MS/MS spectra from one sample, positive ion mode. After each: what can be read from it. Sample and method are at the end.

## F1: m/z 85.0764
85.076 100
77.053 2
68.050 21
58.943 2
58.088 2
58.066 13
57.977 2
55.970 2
Composition C4H9N2+; not identified further. It comes off at 1091 s.
Annotated peaks: m/z 85.076 C4H9N2+ (precursor); m/z 68.050 C4H6N+ loss of NH3; m/z 58.066 C3H8N+ loss of HCN

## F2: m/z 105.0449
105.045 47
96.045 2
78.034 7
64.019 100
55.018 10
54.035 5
Composition C6H5N2+; not identified further. May be an in-source fragment. It comes off at 1090 s.
Annotated peaks: m/z 105.045 C6H5N2+ (precursor); m/z 78.034 C5H4N+ loss of HCN; m/z 64.019 C4H2N+ loss of C2H3N

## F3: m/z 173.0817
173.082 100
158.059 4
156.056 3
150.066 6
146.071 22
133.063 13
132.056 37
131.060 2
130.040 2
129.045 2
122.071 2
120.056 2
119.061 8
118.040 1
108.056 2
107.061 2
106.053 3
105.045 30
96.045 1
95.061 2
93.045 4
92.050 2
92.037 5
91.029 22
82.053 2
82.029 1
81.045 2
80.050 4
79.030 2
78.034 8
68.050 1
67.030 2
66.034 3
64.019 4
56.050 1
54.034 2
Composition C9H9N4+; not identified further. It comes off at 1090 s.
Annotated peaks: m/z 173.082 C9H9N4+ (precursor); m/z 158.059 C8H6N4+•; m/z 156.056 C9H6N3+ loss of NH3; m/z 146.071 C8H8N3+ loss of HCN; m/z 133.063 C7H7N3+•; m/z 132.056 C7H6N3+ loss of C2H3N; m/z 131.060 C8H7N2+ loss of CH2N2; m/z 130.040 C7H4N3+ loss of C2H5N; m/z 129.045 C8H5N2+ loss of CH4N2; m/z 120.056 C6H6N3+ loss of C3H3N; m/z 119.061 C7H7N2+ loss of C2H2N2; m/z 108.056 C5H6N3+ loss of C4H3N; m/z 107.061 C6H7N2+ loss of C3H2N2; m/z 105.045 C6H5N2+ loss of C3H4N2; m/z 95.061 C5H7N2+ loss of C4H2N2; m/z 93.045 C5H5N2+ loss of C4H4N2; m/z 92.050 C6H6N+ loss of C3H3N3; m/z 92.037 C5H4N2+•; m/z 91.029 C5H3N2+ loss of C4H6N2; m/z 81.045 C4H5N2+ loss of C5H4N2; m/z 80.050 C5H6N+ loss of C4H3N3; m/z 79.030 C4H3N2+ loss of C5H6N2; m/z 78.034 C5H4N+ loss of C4H5N3; m/z 67.030 C3H3N2+; m/z 66.034 C4H4N+; m/z 64.019 C4H2N+; m/z 54.034 C3H4N+

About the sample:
Species: Arabidopsis thaliana
MS platform: Q Exactive
Preparation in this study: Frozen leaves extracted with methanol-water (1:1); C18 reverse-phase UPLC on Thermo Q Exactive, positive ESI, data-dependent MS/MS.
This injection: setting: ambient light; treatment: wounding; material: leaves; time: 6 h after wounding; method: C18 reverse phase, positive ESI, Q Exactive; genotype: sulfotransferase 2a mutant; extract: methanol-water (1:1)
Title: Athaliana WT mutant 0-6h positive mode
Accession: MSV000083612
